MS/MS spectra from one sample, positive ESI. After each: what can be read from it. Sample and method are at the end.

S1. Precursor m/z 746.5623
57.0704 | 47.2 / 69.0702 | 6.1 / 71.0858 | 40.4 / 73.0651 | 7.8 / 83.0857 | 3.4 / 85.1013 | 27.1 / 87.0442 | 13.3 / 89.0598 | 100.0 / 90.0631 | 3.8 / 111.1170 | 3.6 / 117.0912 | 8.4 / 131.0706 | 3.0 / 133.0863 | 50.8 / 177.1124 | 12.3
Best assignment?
C37H80NO13+; most likely C37H76O13 as [M+NH4]+. No structure assigned. Class: Organooxygen compounds. Retention time: 5.8 min.
Assigned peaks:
- m/z 57.0704 C4H9+
- m/z 69.0702 C5H9+
- m/z 71.0858 C5H11+
- m/z 73.0651 C4H9O+
- m/z 85.1013 C6H13+
- m/z 87.0442 C4H7O2+
- m/z 89.0598 C4H9O2+
- m/z 117.0912 C6H13O2+
- m/z 133.0863 C6H13O3+
- m/z 177.1124 C8H17O4+
Ranked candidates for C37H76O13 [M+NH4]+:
- 0.30 CCCCCCCCCCCCCOCCOCCOCCOCCOCCOCCOCCOCCOCCOCCOCCOCCO
- 0.06 CC(C)CCCCCCCCCCOCCOCCOCCOCCOCCOCCOCCOCCOCCOCCOCCOCCO
- 0.64 something else

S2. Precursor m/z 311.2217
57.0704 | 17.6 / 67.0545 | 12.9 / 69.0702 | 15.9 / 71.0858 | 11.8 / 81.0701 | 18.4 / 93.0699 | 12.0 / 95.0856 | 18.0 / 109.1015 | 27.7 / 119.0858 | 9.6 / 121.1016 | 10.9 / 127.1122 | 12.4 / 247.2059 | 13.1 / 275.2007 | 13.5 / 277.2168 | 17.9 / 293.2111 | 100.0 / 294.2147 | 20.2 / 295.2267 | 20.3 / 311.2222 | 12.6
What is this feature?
Composition C18H31O4+; not identified further. Retention time: 5.1 min.
Assigned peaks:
- m/z 57.0704 C4H9+
- m/z 67.0545 C5H7+
- m/z 69.0702 C5H9+
- m/z 71.0858 C5H11+
- m/z 81.0701 C6H9+
- m/z 93.0699 C7H9+
- m/z 95.0856 C7H11+
- m/z 109.1015 C8H13+
- m/z 119.0858 C9H11+
- m/z 121.1016 C9H13+
- m/z 127.1122 C8H15O+
- m/z 247.2059 C17H27O+ (CH2O2 + H2O lost)
- m/z 275.2007 C18H27O2+ (2 H2O lost)
- m/z 293.2111 C18H29O3+ (H2O lost)
- m/z 311.2222 C18H31O4+ precursor

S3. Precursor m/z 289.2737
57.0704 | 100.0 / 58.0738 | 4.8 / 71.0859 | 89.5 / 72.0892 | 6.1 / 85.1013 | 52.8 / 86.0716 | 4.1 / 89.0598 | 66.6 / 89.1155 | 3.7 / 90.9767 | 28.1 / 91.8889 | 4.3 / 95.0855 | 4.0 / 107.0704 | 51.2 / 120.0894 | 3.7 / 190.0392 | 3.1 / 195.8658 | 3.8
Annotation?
C17H37O3+; most likely C17H36O3 as [M+H]+. No structure assigned. Class: Organooxygen compounds. Retention time: 6.3 min.
Assigned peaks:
- m/z 57.0704 C4H9+
- m/z 71.0859 C5H11+
- m/z 85.1013 C6H13+
- m/z 107.0704 C4H11O3+
Ranked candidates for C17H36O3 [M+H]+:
- 0.27 2-(2-tridecoxyethoxy)ethanol, CCCCCCCCCCCCCOCCOCCO
- 0.73 something else

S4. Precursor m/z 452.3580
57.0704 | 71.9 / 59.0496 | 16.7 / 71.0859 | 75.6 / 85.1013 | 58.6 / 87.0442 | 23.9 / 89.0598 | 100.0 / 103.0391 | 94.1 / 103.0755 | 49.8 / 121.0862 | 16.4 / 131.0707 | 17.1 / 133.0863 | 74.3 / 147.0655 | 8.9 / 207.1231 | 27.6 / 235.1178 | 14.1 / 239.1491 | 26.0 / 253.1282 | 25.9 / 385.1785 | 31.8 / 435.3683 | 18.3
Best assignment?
C23H50NO7+; most likely C23H46O7 as [M+NH4]+. No structure assigned. Class: Carboxylic acids and derivatives. Retention time: 6.2 min.
Assigned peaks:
- m/z 57.0704 C4H9+
- m/z 59.0496 C3H7O+
- m/z 71.0859 C5H11+
- m/z 85.1013 C6H13+
- m/z 87.0442 C4H7O2+
- m/z 89.0598 C4H9O2+
- m/z 103.0391 C4H7O3+
- m/z 103.0755 C5H11O2+
- m/z 121.0862 C5H13O3+
- m/z 131.0707 C6H11O3+
- m/z 133.0863 C6H13O3+
- m/z 147.0655 C6H11O4+
- m/z 207.1231 C9H19O5+
- m/z 235.1178 C10H19O6+
- m/z 239.1491 C10H23O6+
- m/z 253.1282 C10H21O7+
Ranked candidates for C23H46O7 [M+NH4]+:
- 0.30 CCCCCCCCCCCCCOCCOCCOCCOCCOCC(=O)O
- 0.18 CCCCCCCCCCCCCOC(=O)COCCOCCOCCOCCO
- 0.52 something else

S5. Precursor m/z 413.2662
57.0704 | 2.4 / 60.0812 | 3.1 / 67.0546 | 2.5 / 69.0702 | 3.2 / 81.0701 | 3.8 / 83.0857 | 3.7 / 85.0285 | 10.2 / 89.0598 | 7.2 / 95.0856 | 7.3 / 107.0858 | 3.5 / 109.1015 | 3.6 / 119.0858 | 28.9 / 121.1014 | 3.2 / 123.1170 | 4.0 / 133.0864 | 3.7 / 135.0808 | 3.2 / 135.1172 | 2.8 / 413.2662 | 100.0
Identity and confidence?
C24H38NaO4+; most likely C24H38O4 as [M+Na]+. No structure assigned. Retention time: 4.7 min.
Assigned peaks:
- m/z 57.0704 C4H9+
- m/z 67.0546 C5H7+
- m/z 69.0702 C5H9+
- m/z 81.0701 C6H9+
- m/z 83.0857 C6H11+
- m/z 85.0285 C4H5O2+
- m/z 95.0856 C7H11+
- m/z 107.0858 C8H11+
- m/z 109.1015 C8H13+
- m/z 119.0858 C9H11+
- m/z 121.1014 C9H13+
- m/z 123.1170 C9H15+
- m/z 135.0808 C9H11O+
- m/z 135.1172 C10H15+
- m/z 413.2662 C24H38NaO4+ precursor
Ranked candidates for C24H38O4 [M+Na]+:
- 0.08 12-Ketolithocholic acid, CC(CCC(=O)O)C1CCC2C3CCC4CC(O)CCC4(C)C3CC(=O)C12C
- 0.08 7alpha-hydroxy-3-oxo-5beta-cholan-24-oate, CC(CCC(=O)O)C1CCC2C3C(O)CC4CC(=O)CCC4(C)C3CCC12C
- 0.07 CC(CCC(=O)O)C1CCC2C3CC(=O)C4CC(O)CCC4(C)C3CCC12C
- 0.77 something else

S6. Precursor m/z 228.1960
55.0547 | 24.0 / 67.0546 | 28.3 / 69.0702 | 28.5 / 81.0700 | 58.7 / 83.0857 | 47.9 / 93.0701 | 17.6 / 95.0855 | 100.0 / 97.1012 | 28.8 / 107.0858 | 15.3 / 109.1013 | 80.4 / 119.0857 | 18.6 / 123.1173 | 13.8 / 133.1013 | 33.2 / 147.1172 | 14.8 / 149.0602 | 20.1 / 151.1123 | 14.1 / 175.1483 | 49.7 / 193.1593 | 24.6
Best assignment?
Composition C13H26NO2+; not identified further. Class: Fatty Acyls. Retention time: 4.9 min.
Assigned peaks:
- m/z 55.0547 C4H7+
- m/z 67.0546 C5H7+
- m/z 69.0702 C5H9+
- m/z 81.0700 C6H9+
- m/z 83.0857 C6H11+
- m/z 93.0701 C7H9+
- m/z 95.0855 C7H11+
- m/z 97.1012 C7H13+
- m/z 107.0858 C8H11+
- m/z 109.1013 C8H13+
- m/z 119.0857 C9H11+
- m/z 123.1173 C9H15+
- m/z 133.1013 C10H13+ (C3H13NO2 lost)
- m/z 147.1172 C11H15+ (C2H11NO2 lost)
- m/z 151.1123 C10H15O+ (C3H11NO lost)
- m/z 175.1483 C13H19+ (2 H2O + NH3 lost)
- m/z 193.1593 C13H21O+ (H2O + NH3 lost)

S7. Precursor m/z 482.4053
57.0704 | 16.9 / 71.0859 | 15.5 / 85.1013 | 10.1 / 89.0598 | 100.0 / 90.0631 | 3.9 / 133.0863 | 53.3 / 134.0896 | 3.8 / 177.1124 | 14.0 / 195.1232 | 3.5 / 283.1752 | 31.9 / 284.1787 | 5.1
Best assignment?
C25H56NO7+; most likely C25H52O7 as [M+NH4]+. No structure assigned. Class: Organooxygen compounds. Retention time: 6.3 min.
Assigned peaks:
- m/z 57.0704 C4H9+
- m/z 71.0859 C5H11+
- m/z 85.1013 C6H13+
- m/z 283.1752 C12H27O7+
Ranked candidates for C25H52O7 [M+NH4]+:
- 0.30 CCCCCCCCCCCCCOCCOCCOCCOCCOCCOCCO
- 0.11 CC(C)CCCCCCCCCCOCCOCCOCCOCCOCCOCCO
- 0.59 something else

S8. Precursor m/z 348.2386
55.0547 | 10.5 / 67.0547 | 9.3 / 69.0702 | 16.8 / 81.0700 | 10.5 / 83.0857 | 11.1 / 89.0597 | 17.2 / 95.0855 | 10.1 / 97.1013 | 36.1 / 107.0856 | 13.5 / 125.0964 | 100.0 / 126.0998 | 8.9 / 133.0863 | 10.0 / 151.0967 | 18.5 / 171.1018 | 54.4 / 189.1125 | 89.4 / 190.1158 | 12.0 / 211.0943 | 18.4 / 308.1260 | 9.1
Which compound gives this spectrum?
C17H34NO6+; most likely C17H30O6 as [M+NH4]+. No structure assigned. Retention time: 4.7 min.
Assigned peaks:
- m/z 55.0547 C4H7+
- m/z 67.0547 C5H7+
- m/z 69.0702 C5H9+
- m/z 81.0700 C6H9+
- m/z 83.0857 C6H11+
- m/z 89.0597 C4H9O2+
- m/z 95.0855 C7H11+
- m/z 97.1013 C7H13+
- m/z 107.0856 C8H11+
- m/z 125.0964 C8H13O+
- m/z 133.0863 C6H13O3+
- m/z 151.0967 C6H15O4+
- m/z 171.1018 C9H15O3+
- m/z 189.1125 C9H17O4+

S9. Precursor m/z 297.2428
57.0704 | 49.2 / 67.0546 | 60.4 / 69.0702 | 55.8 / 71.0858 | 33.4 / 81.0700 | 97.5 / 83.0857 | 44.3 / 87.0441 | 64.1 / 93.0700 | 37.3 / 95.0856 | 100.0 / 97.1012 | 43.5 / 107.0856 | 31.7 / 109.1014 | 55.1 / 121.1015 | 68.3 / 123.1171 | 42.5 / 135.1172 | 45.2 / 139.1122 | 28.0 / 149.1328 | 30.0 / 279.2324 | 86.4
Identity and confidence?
Composition C18H33O3+; not identified further. Retention time: 5.1 min.
Assigned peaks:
- m/z 57.0704 C4H9+
- m/z 67.0546 C5H7+
- m/z 69.0702 C5H9+
- m/z 71.0858 C5H11+
- m/z 81.0700 C6H9+
- m/z 83.0857 C6H11+
- m/z 87.0441 C4H7O2+
- m/z 93.0700 C7H9+
- m/z 95.0856 C7H11+
- m/z 97.1012 C7H13+
- m/z 107.0856 C8H11+
- m/z 109.1014 C8H13+
- m/z 121.1015 C9H13+
- m/z 123.1171 C9H15+
- m/z 135.1172 C10H15+
- m/z 139.1122 C9H15O+
- m/z 149.1328 C11H17+
- m/z 279.2324 C18H31O2+ (H2O lost)

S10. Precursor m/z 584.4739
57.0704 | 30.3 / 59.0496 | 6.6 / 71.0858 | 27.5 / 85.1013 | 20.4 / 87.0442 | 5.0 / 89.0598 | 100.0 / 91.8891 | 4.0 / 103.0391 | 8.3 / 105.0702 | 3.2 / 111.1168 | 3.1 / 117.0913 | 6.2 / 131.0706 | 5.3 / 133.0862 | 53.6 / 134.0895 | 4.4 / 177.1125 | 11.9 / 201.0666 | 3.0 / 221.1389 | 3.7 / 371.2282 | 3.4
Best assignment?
C30H66NO9+; most likely C30H62O9 as [M+NH4]+. No structure assigned. Class: Organooxygen compounds. Retention time: 6.3 min.
Assigned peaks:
- m/z 57.0704 C4H9+
- m/z 59.0496 C3H7O+
- m/z 71.0858 C5H11+
- m/z 85.1013 C6H13+
- m/z 87.0442 C4H7O2+
- m/z 89.0598 C4H9O2+
- m/z 103.0391 C4H7O3+
- m/z 117.0913 C6H13O2+
- m/z 131.0706 C6H11O3+
- m/z 133.0862 C6H13O3+
- m/z 177.1125 C8H17O4+
Ranked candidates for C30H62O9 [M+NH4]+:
- 0.50 CCCCCCCCCCCCCCOCCOCCOCCOCCOCCOCCOCCOCCO
- 0.50 something else

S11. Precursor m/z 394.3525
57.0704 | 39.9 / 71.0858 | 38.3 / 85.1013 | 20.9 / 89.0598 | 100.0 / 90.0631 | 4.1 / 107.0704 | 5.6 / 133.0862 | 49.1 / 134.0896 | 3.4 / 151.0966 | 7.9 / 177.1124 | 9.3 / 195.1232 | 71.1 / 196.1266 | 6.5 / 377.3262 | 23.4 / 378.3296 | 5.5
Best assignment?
C21H48NO5+; most likely C21H44O5 as [M+NH4]+. No structure assigned. Class: Organooxygen compounds. Retention time: 6.2 min.
Assigned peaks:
- m/z 57.0704 C4H9+
- m/z 71.0858 C5H11+
- m/z 85.1013 C6H13+
- m/z 107.0704 C4H11O3+
- m/z 151.0966 C6H15O4+
- m/z 195.1232 C8H19O5+
- m/z 377.3262 C21H45O5+ (NH3 lost)
Ranked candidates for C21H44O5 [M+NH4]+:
- 0.30 2-[2-[2-(2-tridecoxyethoxy)ethoxy]ethoxy]ethanol, CCCCCCCCCCCCCOCCOCCOCCOCCO
- 0.05 2-[2-[2-[2-(11-methyldodecoxy)ethoxy]ethoxy]ethoxy]ethanol, CC(C)CCCCCCCCCCOCCOCCOCCOCCO
- 0.65 something else

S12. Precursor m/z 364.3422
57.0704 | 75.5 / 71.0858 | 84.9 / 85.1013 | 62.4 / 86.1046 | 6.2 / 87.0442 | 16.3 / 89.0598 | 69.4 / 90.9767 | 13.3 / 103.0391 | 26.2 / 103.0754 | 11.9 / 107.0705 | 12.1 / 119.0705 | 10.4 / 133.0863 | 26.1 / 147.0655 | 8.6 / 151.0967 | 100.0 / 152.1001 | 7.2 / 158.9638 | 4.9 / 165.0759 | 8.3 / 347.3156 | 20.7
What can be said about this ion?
C20H46NO4+; most likely C20H42O4 as [M+NH4]+. No structure assigned. Class: Organooxygen compounds. Retention time: 6.3 min.
Assigned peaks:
- m/z 57.0704 C4H9+
- m/z 71.0858 C5H11+
- m/z 85.1013 C6H13+
- m/z 87.0442 C4H7O2+
- m/z 103.0391 C4H7O3+
- m/z 103.0754 C5H11O2+
- m/z 107.0705 C4H11O3+
- m/z 119.0705 C5H11O3+
- m/z 151.0967 C6H15O4+
- m/z 347.3156 C20H43O4+ (NH3 lost)
Ranked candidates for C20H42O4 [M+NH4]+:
- 0.44 2-[2-(2-tetradecoxyethoxy)ethoxy]ethanol, CCCCCCCCCCCCCCOCCOCCOCCO
- 0.56 something else

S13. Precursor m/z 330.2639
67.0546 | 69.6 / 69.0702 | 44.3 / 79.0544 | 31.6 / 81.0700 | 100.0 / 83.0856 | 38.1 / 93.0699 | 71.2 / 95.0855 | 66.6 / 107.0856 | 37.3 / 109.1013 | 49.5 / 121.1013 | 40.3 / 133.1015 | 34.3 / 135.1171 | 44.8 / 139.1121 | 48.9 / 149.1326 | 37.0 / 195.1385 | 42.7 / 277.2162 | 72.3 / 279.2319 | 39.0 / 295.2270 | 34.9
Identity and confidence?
Level 3: related to the [M+NH4]+ ion of Protolichesterinic acid, C=C1C(=O)OC(CCCCCCCCCCCCC)C1C(=O)O, with -C (-12.0000 Da). Likely C18H32O4, observed as [M+NH4]+. The link is tentative. Retention time: 4.9 min.
Assigned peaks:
- m/z 67.0546 C5H7+
- m/z 69.0702 C5H9+
- m/z 79.0544 C6H7+
- m/z 81.0700 C6H9+
- m/z 83.0856 C6H11+
- m/z 93.0699 C7H9+
- m/z 95.0855 C7H11+
- m/z 107.0856 C8H11+
- m/z 109.1013 C8H13+
- m/z 121.1013 C9H13+
- m/z 133.1015 C10H13+
- m/z 135.1171 C10H15+
- m/z 149.1326 C11H17+
- m/z 277.2162 C18H29O2+ (2 H2O + NH3 lost)
- m/z 295.2270 C18H31O3+ (H2O + NH3 lost)

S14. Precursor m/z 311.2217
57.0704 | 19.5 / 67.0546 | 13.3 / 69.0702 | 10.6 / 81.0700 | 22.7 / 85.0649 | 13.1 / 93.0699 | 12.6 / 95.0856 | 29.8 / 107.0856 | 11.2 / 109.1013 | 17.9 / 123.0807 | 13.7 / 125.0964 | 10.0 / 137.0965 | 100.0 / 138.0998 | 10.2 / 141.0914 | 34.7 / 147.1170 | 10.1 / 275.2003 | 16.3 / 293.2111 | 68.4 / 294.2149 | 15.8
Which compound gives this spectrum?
Composition C18H31O4+; not identified further. Retention time: 4.9 min.
Assigned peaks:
- m/z 57.0704 C4H9+
- m/z 67.0546 C5H7+
- m/z 69.0702 C5H9+
- m/z 81.0700 C6H9+
- m/z 85.0649 C5H9O+
- m/z 93.0699 C7H9+
- m/z 95.0856 C7H11+
- m/z 107.0856 C8H11+
- m/z 109.1013 C8H13+
- m/z 123.0807 C8H11O+
- m/z 125.0964 C8H13O+
- m/z 137.0965 C9H13O+
- m/z 141.0914 C8H13O2+
- m/z 147.1170 C11H15+
- m/z 275.2003 C18H27O2+ (2 H2O lost)
- m/z 293.2111 C18H29O3+ (H2O lost)

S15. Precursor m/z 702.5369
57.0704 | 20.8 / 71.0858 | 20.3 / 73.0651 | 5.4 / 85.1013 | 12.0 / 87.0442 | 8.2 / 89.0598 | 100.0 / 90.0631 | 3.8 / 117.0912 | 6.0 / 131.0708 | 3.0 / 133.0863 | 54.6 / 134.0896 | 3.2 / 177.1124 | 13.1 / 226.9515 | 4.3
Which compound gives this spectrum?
C35H76NO12+; most likely C35H72O12 as [M+NH4]+. No structure assigned. Class: Organooxygen compounds. Retention time: 6.2 min.
Assigned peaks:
- m/z 57.0704 C4H9+
- m/z 71.0858 C5H11+
- m/z 73.0651 C4H9O+
- m/z 85.1013 C6H13+
- m/z 87.0442 C4H7O2+
- m/z 89.0598 C4H9O2+
- m/z 117.0912 C6H13O2+
- m/z 133.0863 C6H13O3+
- m/z 177.1124 C8H17O4+
Ranked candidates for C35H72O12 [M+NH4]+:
- 0.30 CCCCCCCCCCCCCOCCOCCOCCOCCOCCOCCOCCOCCOCCOCCOCCO
- 0.08 CC(C)CCCCCCCCCCOCCOCCOCCOCCOCCOCCOCCOCCOCCOCCOCCO
- 0.62 something else

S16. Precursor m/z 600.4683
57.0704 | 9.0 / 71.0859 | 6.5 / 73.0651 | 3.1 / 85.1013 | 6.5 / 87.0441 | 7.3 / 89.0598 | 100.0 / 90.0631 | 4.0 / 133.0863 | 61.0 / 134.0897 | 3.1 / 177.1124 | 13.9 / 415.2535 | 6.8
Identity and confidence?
[M+NH4]+ of Polidocanol (C30H62O10); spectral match. CCCCCCCCCCCCOCCOCCOCCOCCOCCOCCOCCOCCOCCO Chain isomers are possible. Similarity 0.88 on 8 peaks. Retention time: 5.9 min.
Assigned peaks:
- m/z 57.0704 C4H9+
- m/z 71.0859 C5H11+
- m/z 73.0651 C4H9O+
- m/z 85.1013 C6H13+
- m/z 89.0598 C4H9O2+
- m/z 133.0863 C6H13O3+
- m/z 177.1124 C8H17O4+

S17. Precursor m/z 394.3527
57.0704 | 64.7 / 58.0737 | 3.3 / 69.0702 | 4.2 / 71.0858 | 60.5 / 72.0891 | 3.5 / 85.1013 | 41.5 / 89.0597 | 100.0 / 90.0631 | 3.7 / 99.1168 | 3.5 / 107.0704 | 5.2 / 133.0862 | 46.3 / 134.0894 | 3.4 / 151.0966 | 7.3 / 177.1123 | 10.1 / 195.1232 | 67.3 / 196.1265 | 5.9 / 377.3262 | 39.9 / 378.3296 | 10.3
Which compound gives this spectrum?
C21H48NO5+; most likely C21H44O5 as [M+NH4]+. No structure assigned. Retention time: 6.1 min.
Assigned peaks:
- m/z 57.0704 C4H9+
- m/z 69.0702 C5H9+
- m/z 71.0858 C5H11+
- m/z 85.1013 C6H13+
- m/z 107.0704 C4H11O3+
- m/z 151.0966 C6H15O4+
- m/z 195.1232 C8H19O5+
- m/z 377.3262 C21H45O5+ (NH3 lost)
Ranked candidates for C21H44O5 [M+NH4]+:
- 0.30 2-[2-[2-(2-tridecoxyethoxy)ethoxy]ethoxy]ethanol, CCCCCCCCCCCCCOCCOCCOCCOCCO
- 0.05 2-[2-[2-[2-(11-methyldodecoxy)ethoxy]ethoxy]ethoxy]ethanol, CC(C)CCCCCCCCCCOCCOCCOCCOCCO
- 0.65 something else

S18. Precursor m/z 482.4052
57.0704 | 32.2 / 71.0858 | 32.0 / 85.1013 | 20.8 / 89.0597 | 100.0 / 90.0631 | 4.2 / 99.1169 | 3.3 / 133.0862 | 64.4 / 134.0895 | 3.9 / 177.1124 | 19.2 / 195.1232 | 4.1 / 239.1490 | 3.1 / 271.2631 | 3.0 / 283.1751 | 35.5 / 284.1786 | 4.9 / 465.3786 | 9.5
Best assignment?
C25H56NO7+; most likely C25H52O7 as [M+NH4]+. No structure assigned. Class: Organooxygen compounds. Retention time: 6.1 min.
Assigned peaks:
- m/z 57.0704 C4H9+
- m/z 71.0858 C5H11+
- m/z 85.1013 C6H13+
- m/z 195.1232 C8H19O5+
- m/z 283.1751 C12H27O7+
- m/z 465.3786 C25H53O7+ (NH3 lost)
Ranked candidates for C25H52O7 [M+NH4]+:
- 0.30 CCCCCCCCCCCCCOCCOCCOCCOCCOCCOCCO
- 0.11 CC(C)CCCCCCCCCCOCCOCCOCCOCCOCCOCCO
- 0.59 something else

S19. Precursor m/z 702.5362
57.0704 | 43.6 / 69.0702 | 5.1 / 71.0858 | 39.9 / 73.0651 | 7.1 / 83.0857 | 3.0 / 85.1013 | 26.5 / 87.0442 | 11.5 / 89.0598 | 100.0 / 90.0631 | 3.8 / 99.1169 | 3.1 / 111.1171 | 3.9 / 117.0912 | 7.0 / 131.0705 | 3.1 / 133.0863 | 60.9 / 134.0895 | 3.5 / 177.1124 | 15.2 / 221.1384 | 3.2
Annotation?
C35H76NO12+; most likely C35H72O12 as [M+NH4]+. No structure assigned. Retention time: 5.8 min.
Assigned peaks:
- m/z 57.0704 C4H9+
- m/z 69.0702 C5H9+
- m/z 71.0858 C5H11+
- m/z 73.0651 C4H9O+
- m/z 85.1013 C6H13+
- m/z 87.0442 C4H7O2+
- m/z 89.0598 C4H9O2+
- m/z 117.0912 C6H13O2+
- m/z 133.0863 C6H13O3+
- m/z 177.1124 C8H17O4+
Ranked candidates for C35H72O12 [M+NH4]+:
- 0.30 CCCCCCCCCCCCCOCCOCCOCCOCCOCCOCCOCCOCCOCCOCCOCCO
- 0.08 CC(C)CCCCCCCCCCOCCOCCOCCOCCOCCOCCOCCOCCOCCOCCOCCO
- 0.62 something else

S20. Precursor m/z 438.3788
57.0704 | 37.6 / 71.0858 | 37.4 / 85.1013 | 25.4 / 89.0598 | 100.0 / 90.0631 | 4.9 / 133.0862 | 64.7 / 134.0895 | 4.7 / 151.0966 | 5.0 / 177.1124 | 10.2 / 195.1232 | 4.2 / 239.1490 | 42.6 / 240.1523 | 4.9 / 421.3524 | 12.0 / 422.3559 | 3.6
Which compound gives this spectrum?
C23H52NO6+; most likely C23H48O6 as [M+NH4]+. No structure assigned. Class: Organooxygen compounds. Retention time: 6.1 min.
Assigned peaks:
- m/z 57.0704 C4H9+
- m/z 71.0858 C5H11+
- m/z 85.1013 C6H13+
- m/z 151.0966 C6H15O4+
- m/z 195.1232 C8H19O5+
- m/z 239.1490 C10H23O6+
- m/z 421.3524 C23H49O6+ (NH3 lost)
Ranked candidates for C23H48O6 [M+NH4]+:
- 0.30 2-[2-[2-[2-(2-tridecoxyethoxy)ethoxy]ethoxy]ethoxy]ethanol, CCCCCCCCCCCCCOCCOCCOCCOCCOCCO
- 0.70 something else

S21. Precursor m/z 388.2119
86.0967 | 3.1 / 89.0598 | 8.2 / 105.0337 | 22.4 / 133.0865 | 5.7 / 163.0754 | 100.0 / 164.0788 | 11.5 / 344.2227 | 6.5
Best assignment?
C22H30NO5+; most likely C22H26O5 as [M+NH4]+. No structure assigned. Retention time: 5.7 min.
Assigned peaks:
- m/z 105.0337 C7H5O+
- m/z 163.0754 C10H11O2+
- m/z 344.2227 C21H30NO3+ (CO2 lost)

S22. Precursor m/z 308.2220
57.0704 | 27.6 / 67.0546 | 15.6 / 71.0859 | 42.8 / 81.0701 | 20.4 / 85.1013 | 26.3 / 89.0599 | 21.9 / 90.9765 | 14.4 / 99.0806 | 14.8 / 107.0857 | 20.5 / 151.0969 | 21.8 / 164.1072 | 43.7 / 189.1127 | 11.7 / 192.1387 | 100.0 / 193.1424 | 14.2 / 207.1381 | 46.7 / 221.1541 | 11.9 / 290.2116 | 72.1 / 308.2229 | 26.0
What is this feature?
Composition C18H30NO3+; not identified further. Retention time: 5.3 min.
Assigned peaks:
- m/z 57.0704 C4H9+
- m/z 67.0546 C5H7+
- m/z 71.0859 C5H11+
- m/z 81.0701 C6H9+
- m/z 85.1013 C6H13+
- m/z 99.0806 C6H11O+
- m/z 107.0857 C8H11+
- m/z 164.1072 C10H14NO+
- m/z 192.1387 C12H18NO+
- m/z 207.1381 C13H19O2+
- m/z 221.1541 C14H21O2+ (C4H9NO lost)
- m/z 290.2116 C18H28NO2+ (H2O lost)
- m/z 308.2229 C18H30NO3+ precursor

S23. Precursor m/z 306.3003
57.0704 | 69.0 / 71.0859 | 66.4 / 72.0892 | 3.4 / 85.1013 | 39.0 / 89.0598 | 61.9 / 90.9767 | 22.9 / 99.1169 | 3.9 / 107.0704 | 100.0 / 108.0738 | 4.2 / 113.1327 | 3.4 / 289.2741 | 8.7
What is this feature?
C17H40NO3+; most likely C17H36O3 as [M+NH4]+. No structure assigned. Class: Organooxygen compounds. Retention time: 6.3 min.
Assigned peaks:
- m/z 57.0704 C4H9+
- m/z 71.0859 C5H11+
- m/z 85.1013 C6H13+
- m/z 107.0704 C4H11O3+
- m/z 289.2741 C17H37O3+ (NH3 lost)
Ranked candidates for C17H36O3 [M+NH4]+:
- 0.17 2-(2-tridecoxyethoxy)ethanol, CCCCCCCCCCCCCOCCOCCO
- 0.83 something else

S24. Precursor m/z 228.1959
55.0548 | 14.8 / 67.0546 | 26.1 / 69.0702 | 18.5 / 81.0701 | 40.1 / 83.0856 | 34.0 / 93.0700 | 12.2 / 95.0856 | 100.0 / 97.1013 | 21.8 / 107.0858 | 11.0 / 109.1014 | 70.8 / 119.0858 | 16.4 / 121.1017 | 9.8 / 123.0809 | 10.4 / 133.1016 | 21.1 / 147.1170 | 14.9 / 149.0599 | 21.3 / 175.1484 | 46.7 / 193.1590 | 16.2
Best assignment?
Composition C13H26NO2+; not identified further. Retention time: 4.7 min.
Assigned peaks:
- m/z 55.0548 C4H7+
- m/z 67.0546 C5H7+
- m/z 69.0702 C5H9+
- m/z 81.0701 C6H9+
- m/z 83.0856 C6H11+
- m/z 93.0700 C7H9+
- m/z 95.0856 C7H11+
- m/z 97.1013 C7H13+
- m/z 107.0858 C8H11+
- m/z 109.1014 C8H13+
- m/z 119.0858 C9H11+
- m/z 121.1017 C9H13+
- m/z 123.0809 C8H11O+
- m/z 133.1016 C10H13+ (C3H13NO2 lost)
- m/z 147.1170 C11H15+ (C2H11NO2 lost)
- m/z 175.1484 C13H19+ (2 H2O + NH3 lost)
- m/z 193.1590 C13H21O+ (H2O + NH3 lost)

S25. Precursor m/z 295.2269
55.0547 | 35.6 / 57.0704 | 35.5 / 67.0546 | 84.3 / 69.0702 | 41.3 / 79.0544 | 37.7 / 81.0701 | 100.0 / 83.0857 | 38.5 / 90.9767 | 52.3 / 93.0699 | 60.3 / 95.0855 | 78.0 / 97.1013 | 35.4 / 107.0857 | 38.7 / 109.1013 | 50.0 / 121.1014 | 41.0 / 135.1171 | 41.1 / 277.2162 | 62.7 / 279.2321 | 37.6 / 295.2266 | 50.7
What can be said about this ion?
Composition C18H31O3+; not identified further. Retention time: 4.8 min.
Assigned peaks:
- m/z 55.0547 C4H7+
- m/z 57.0704 C4H9+
- m/z 67.0546 C5H7+
- m/z 69.0702 C5H9+
- m/z 79.0544 C6H7+
- m/z 81.0701 C6H9+
- m/z 83.0857 C6H11+
- m/z 93.0699 C7H9+
- m/z 95.0855 C7H11+
- m/z 97.1013 C7H13+
- m/z 107.0857 C8H11+
- m/z 109.1013 C8H13+
- m/z 121.1014 C9H13+
- m/z 135.1171 C10H15+
- m/z 277.2162 C18H29O2+ (H2O lost)
- m/z 295.2266 C18H31O3+ precursor

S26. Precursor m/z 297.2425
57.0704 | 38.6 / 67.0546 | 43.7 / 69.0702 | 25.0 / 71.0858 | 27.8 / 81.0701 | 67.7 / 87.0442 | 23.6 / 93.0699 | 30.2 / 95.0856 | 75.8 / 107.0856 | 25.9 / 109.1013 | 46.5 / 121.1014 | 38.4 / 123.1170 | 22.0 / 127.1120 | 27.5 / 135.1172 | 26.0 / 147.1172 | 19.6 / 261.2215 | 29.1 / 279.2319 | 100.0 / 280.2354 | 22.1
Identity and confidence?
Composition C18H33O3+; not identified further. Retention time: 4.8 min.
Assigned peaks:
- m/z 57.0704 C4H9+
- m/z 67.0546 C5H7+
- m/z 69.0702 C5H9+
- m/z 71.0858 C5H11+
- m/z 81.0701 C6H9+
- m/z 87.0442 C4H7O2+
- m/z 93.0699 C7H9+
- m/z 95.0856 C7H11+
- m/z 107.0856 C8H11+
- m/z 109.1013 C8H13+
- m/z 121.1014 C9H13+
- m/z 123.1170 C9H15+
- m/z 127.1120 C8H15O+
- m/z 135.1172 C10H15+
- m/z 147.1172 C11H15+
- m/z 261.2215 C18H29O+ (2 H2O lost)
- m/z 279.2319 C18H31O2+ (H2O lost)

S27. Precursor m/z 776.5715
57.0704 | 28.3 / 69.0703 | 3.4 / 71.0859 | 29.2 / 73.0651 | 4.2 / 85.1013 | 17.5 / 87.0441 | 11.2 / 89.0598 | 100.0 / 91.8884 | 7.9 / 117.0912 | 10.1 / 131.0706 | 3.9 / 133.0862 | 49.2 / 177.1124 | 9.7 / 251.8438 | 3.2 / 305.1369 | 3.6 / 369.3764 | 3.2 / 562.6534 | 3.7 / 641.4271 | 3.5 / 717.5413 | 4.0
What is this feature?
C38H82NO14+; most likely C38H78O14 as [M+NH4]+. No structure assigned. Class: Organooxygen compounds. Retention time: 5.7 min.
Assigned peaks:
- m/z 57.0704 C4H9+
- m/z 71.0859 C5H11+
- m/z 73.0651 C4H9O+
- m/z 85.1013 C6H13+
- m/z 87.0441 C4H7O2+
- m/z 89.0598 C4H9O2+
- m/z 117.0912 C6H13O2+
- m/z 133.0862 C6H13O3+
- m/z 177.1124 C8H17O4+
Ranked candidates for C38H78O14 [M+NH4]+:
- 0.47 CCCCCCCCCCCCOCCOCCOCCOCCOCCOCCOCCOCCOCCOCCOCCOCCOCCO
- 0.53 something else

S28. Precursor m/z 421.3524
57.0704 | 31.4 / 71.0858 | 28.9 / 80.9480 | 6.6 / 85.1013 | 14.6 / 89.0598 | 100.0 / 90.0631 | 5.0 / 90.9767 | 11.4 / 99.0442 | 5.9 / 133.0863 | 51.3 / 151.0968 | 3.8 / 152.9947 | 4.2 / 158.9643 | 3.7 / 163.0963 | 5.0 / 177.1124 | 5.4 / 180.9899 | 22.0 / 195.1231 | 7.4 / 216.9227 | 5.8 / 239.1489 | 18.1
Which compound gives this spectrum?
C23H49O6+; most likely C23H48O6 as [M+H]+. No structure assigned. Class: Organooxygen compounds. Retention time: 6.3 min.
Assigned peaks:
- m/z 57.0704 C4H9+
- m/z 71.0858 C5H11+
- m/z 85.1013 C6H13+
- m/z 99.0442 C5H7O2+
- m/z 163.0963 C7H15O4+
- m/z 195.1231 C8H19O5+
- m/z 239.1489 C10H23O6+
Ranked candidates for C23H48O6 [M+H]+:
- 0.48 2-[2-[2-[2-(2-tridecoxyethoxy)ethoxy]ethoxy]ethoxy]ethanol, CCCCCCCCCCCCCOCCOCCOCCOCCOCCO
- 0.52 something else

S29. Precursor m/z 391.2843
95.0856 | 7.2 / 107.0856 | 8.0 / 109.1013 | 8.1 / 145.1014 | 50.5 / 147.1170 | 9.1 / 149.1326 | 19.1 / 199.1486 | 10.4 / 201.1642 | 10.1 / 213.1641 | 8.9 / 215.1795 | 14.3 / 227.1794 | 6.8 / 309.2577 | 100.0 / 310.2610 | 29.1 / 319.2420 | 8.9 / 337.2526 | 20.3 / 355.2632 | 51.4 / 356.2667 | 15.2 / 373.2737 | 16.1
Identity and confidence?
Putatively 12-Ketolithocholic acid (C24H38O4, [M+H]+): CC(CCC(=O)O)C1CCC2C3CCC4CC(O)CCC4(C)C3CC(=O)C12C. Belongs to Steroids and steroid derivatives. Retention time: 4.7 min.
Assigned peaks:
- m/z 95.0856 C7H11+
- m/z 107.0856 C8H11+
- m/z 109.1013 C8H13+
- m/z 145.1014 C11H13+
- m/z 147.1170 C11H15+
- m/z 149.1326 C11H17+
- m/z 199.1486 C15H19+
- m/z 201.1642 C15H21+
- m/z 213.1641 C16H21+
- m/z 215.1795 C16H23+
- m/z 227.1794 C17H23+
- m/z 309.2577 C23H33+ (CH6O4 lost)
- m/z 319.2420 C24H31+ (H8O4 lost)
- m/z 337.2526 C24H33O+ (3 H2O lost)
- m/z 355.2632 C24H35O2+ (2 H2O lost)
- m/z 373.2737 C24H37O3+ (H2O lost)

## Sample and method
Species: Homo sapiens
Mass spectrometer: Q Exactive
Study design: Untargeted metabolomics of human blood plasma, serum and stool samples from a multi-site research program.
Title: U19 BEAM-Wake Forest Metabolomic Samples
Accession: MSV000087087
